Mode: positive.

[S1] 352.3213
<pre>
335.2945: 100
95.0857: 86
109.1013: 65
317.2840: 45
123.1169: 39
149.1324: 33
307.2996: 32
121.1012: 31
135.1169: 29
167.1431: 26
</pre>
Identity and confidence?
Ion formula C22H42NO2+; adduct and structure open. Retention 21.9 min.
Peak assignments: 95.0857 C7H11+; 109.1013 C8H13+; 121.1012 C9H13+; 123.1169 C9H15+; 135.1169 C10H15+; 149.1324 C11H17+; 167.1431 C11H19O+; 307.2996 C21H39O+ (loss of CH3NO); 317.2840 C22H37O+ (loss of H2O + NH3); 335.2945 C22H39O2+ (loss of NH3)

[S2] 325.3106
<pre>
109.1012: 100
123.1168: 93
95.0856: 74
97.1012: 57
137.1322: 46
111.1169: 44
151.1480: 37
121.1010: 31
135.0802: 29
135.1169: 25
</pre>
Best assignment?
Ion C21H41O2+, likely [M+H]+ of C21H40O2; structure open. Retention 22.2 min.
Peak assignments: 95.0856 C7H11+; 97.1012 C7H13+; 109.1012 C8H13+; 111.1169 C8H15+; 121.1010 C9H13+; 123.1168 C9H15+; 135.1169 C10H15+; 137.1322 C10H17+; 151.1480 C11H19+

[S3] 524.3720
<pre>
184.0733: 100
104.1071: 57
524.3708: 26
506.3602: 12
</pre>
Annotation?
LPC 18:0, C26H54NO7P, [M+H]+; lysophosphatidylcholine by its class-specific fragments. Retention 24.0 min.
Peak assignments: 104.1071 C5H14NO+; 184.0733 C5H15NO4P+; 506.3602 C26H53NO6P+ (loss of H2O); 524.3708 precursor

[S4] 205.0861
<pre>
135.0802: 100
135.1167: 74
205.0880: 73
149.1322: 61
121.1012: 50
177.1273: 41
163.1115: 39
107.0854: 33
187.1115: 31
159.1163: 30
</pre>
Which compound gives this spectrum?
Ion formula C12H13O3+; adduct and structure open. Retention 24.4 min.
Peak assignments: 107.0854 C8H11+ (loss of C4H2O3); 121.1012 C9H13+ (loss of C3O3); 135.0802 C9H11O+ (loss of C3H2O2); 205.0880 precursor

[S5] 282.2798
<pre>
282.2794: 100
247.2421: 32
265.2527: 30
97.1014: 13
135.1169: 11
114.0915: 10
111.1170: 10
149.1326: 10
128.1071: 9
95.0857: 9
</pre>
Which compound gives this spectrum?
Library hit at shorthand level: FA 18:1 amide | C18H35NO | [M+H]+. Retention 24.4 min.
Peak assignments: 95.0857 C7H11+; 97.1014 C7H13+; 111.1170 C8H15+; 114.0915 C6H12NO+; 128.1071 C7H14NO+; 135.1169 C10H15+; 149.1326 C11H17+; 247.2421 C18H31+ (loss of H2O + NH3); 265.2527 C18H33O+ (loss of NH3); 282.2794 precursor

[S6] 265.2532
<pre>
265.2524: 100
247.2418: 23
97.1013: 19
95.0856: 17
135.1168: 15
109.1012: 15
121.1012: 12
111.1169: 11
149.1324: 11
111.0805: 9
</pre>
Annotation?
Ion formula C18H33O+; adduct and structure open. Retention 24.8 min.
Peak assignments: 95.0856 C7H11+; 97.1013 C7H13+; 109.1012 C8H13+; 111.0805 C7H11O+; 111.1169 C8H15+; 121.1012 C9H13+; 135.1168 C10H15+; 149.1324 C11H17+; 247.2418 C18H31+ (loss of H2O); 265.2524 precursor

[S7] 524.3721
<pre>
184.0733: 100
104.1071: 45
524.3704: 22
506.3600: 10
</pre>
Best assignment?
Fragments are those of a lysophosphatidylcholine. Mass fits LPC 18:0, C26H54NO7P, as [M+H]+. Retention 25.2 min.
Peak assignments: 104.1071 C5H14NO+; 184.0733 C5H15NO4P+; 506.3600 C26H53NO6P+ (loss of H2O); 524.3704 precursor

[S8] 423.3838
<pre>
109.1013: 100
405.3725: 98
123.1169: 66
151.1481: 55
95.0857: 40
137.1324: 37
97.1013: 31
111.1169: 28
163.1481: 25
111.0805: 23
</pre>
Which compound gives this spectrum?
Ion formula C27H51O3+; adduct and structure open. Retention 25.4 min.
Peak assignments: 95.0857 C7H11+; 97.1013 C7H13+; 109.1013 C8H13+; 111.0805 C7H11O+; 111.1169 C8H15+; 123.1169 C9H15+; 137.1324 C10H17+; 151.1481 C11H19+; 163.1481 C12H19+; 405.3725 C27H49O2+ (loss of H2O)

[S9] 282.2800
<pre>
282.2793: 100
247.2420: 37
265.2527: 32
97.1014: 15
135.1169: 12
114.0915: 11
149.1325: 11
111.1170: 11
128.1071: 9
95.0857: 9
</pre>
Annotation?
FA 18:1 amide, C18H35NO, [M+H]+ (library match). Double-bond position and branching are not determined. Retention 25.5 min.
Peak assignments: 95.0857 C7H11+; 97.1014 C7H13+; 111.1170 C8H15+; 114.0915 C6H12NO+; 128.1071 C7H14NO+; 135.1169 C10H15+; 149.1325 C11H17+; 247.2420 C18H31+ (loss of H2O + NH3); 265.2527 C18H33O+ (loss of NH3); 282.2793 precursor

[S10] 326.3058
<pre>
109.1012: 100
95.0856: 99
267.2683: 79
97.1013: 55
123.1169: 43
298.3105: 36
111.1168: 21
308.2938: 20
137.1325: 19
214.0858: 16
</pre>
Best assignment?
Ion C20H40NO2+, likely [M+H]+ of C20H39NO2; structure open. Retention 25.7 min.
Chance of each structure for C20H39NO2 [M+H]+: N-(2-oxoethyl)octadecanamide, CCCCCCCCCCCCCCCCCC(=O)NCC=O (0.24); other (0.76)
Peak assignments: 95.0856 C7H11+; 97.1013 C7H13+; 109.1012 C8H13+; 111.1168 C8H15+; 123.1169 C9H15+; 137.1325 C10H17+; 267.2683 C18H35O+ (loss of C2H5NO); 298.3105 C19H40NO+ (loss of CO); 308.2938 C20H38NO+ (loss of H2O)

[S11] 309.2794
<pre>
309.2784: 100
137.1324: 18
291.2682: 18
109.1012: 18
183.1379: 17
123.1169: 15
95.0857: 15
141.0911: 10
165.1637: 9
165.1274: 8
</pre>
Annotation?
Ion formula C20H37O2+; adduct and structure open. Retention 25.8 min.
Peak assignments: 95.0857 C7H11+; 109.1012 C8H13+; 123.1169 C9H15+; 137.1324 C10H17+; 141.0911 C8H13O2+; 165.1274 C11H17O+; 165.1637 C12H21+; 183.1379 C11H19O2+; 291.2682 C20H35O+ (loss of H2O); 309.2784 precursor

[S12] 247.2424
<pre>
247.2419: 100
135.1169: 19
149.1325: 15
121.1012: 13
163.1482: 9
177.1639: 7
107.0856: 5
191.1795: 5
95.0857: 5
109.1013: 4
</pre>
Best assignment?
Ion formula C18H31+; adduct and structure open. Retention 25.9 min.
Peak assignments: 95.0857 C7H11+; 107.0856 C8H11+; 109.1013 C8H13+; 121.1012 C9H13+; 135.1169 C10H15+; 149.1325 C11H17+ (loss of C7H14); 163.1482 C12H19+ (loss of C6H12); 177.1639 C13H21+ (loss of C5H10); 191.1795 C14H23+ (loss of C4H8); 247.2419 precursor

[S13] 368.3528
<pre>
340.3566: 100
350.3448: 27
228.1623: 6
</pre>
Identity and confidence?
Ion formula C23H46NO2+; adduct and structure open. Retention 26.5 min.
Peak assignments: 340.3566 C22H46NO+ (loss of CO)

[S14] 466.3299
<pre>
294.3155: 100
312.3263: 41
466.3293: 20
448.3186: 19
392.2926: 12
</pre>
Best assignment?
Ion C23H49NO6P+, likely [M+H]+ of C23H48NO6P; structure open. Retention 26.6 min.
Peak assignments: 294.3155 C20H40N+; 312.3263 C20H42NO+; 392.2926 C20H43NO4P+ (loss of C3H6O2); 448.3186 C23H47NO5P+ (loss of H2O); 466.3293 precursor

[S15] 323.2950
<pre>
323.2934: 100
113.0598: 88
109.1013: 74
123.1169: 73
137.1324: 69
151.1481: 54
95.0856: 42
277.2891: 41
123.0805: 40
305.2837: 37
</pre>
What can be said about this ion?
Ion C21H39O2+, likely [M+H]+ of C21H38O2; structure open. Retention 27.5 min.
Peak assignments: 95.0856 C7H11+; 109.1013 C8H13+; 113.0598 C6H9O2+; 123.0805 C8H11O+; 123.1169 C9H15+; 137.1324 C10H17+; 151.1481 C11H19+; 277.2891 C20H37+ (loss of CH2O2); 305.2837 C21H37O+ (loss of H2O); 323.2934 precursor

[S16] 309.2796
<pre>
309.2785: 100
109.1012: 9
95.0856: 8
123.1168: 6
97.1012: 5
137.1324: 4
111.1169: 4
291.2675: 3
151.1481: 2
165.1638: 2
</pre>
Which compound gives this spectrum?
Ion formula C20H37O2+; adduct and structure open. Retention 27.6 min.
Peak assignments: 95.0856 C7H11+; 97.1012 C7H13+; 109.1012 C8H13+; 111.1169 C8H15+; 123.1168 C9H15+; 137.1324 C10H17+; 151.1481 C11H19+; 165.1638 C12H21+; 291.2675 C20H35O+ (loss of H2O); 309.2785 precursor

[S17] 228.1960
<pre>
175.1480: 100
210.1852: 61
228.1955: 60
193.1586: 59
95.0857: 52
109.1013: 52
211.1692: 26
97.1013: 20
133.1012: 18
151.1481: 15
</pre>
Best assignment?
Ion formula C13H26NO2+; adduct and structure open. Likely class: Fatty Acyls. Retention 28.0 min.
Peak assignments: 95.0857 C7H11+; 97.1013 C7H13+; 109.1013 C8H13+; 133.1012 C10H13+ (loss of C3H13NO2); 151.1481 C11H19+ (loss of C2H7NO2); 175.1480 C13H19+ (loss of 2 H2O + NH3); 193.1586 C13H21O+ (loss of H2O + NH3); 210.1852 C13H24NO+ (loss of H2O); 211.1692 C13H23O2+ (loss of NH3); 228.1955 precursor

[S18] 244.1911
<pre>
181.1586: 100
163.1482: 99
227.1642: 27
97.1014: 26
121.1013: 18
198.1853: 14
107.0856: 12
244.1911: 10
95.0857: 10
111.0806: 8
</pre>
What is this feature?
Ion formula C13H26NO3+; adduct and structure open. Retention 28.1 min.
Peak assignments: 95.0857 C7H11+; 97.1014 C7H13+; 107.0856 C8H11+; 111.0806 C7H11O+; 121.1013 C9H13+; 163.1482 C12H19+ (loss of CH7NO3); 181.1586 C12H21O+ (loss of CH5NO2); 198.1853 C12H24NO+ (loss of CH2O2); 227.1642 C13H23O3+ (loss of NH3); 244.1911 precursor

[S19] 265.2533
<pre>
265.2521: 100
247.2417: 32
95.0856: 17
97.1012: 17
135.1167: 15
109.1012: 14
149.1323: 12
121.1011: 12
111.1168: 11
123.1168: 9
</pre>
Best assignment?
Ion formula C18H33O+; adduct and structure open. Retention 28.3 min.
Peak assignments: 95.0856 C7H11+; 97.1012 C7H13+; 109.1012 C8H13+; 111.1168 C8H15+; 121.1011 C9H13+; 123.1168 C9H15+; 135.1167 C10H15+; 149.1323 C11H17+; 247.2417 C18H31+ (loss of H2O); 265.2521 precursor

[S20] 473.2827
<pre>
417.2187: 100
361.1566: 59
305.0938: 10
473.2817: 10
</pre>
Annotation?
Ion C28H42O4P+, likely [M+H]+ of C28H41O4P; structure open. Retention 29.2 min.
Chance of each structure for C28H41O4P [M+H]+: CC(C)(C)c1cc2c(c(C(C)(C)C)c1)OP(=O)(O)Oc1c-2cc(C(C)(C)C)cc1C(C)(C)C (0.40); CCCc1cc2c(c(C(C)(C)C)c1)OP(=O)(O)Oc1c(cc(CCC)cc1C(C)(C)C)CC2 (0.03); other (0.57)
Peak assignments: 305.0938 C16H18O4P+; 361.1566 C20H26O4P+; 417.2187 C24H34O4P+ (loss of C4H8); 473.2817 precursor

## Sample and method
Organism or sample type: Homo sapiens
MS platform: LTQ Orbitrap Velos
Material: primary lung fibroblasts
Treatment: icMERS-CoV infection
Time: 48 h
Method: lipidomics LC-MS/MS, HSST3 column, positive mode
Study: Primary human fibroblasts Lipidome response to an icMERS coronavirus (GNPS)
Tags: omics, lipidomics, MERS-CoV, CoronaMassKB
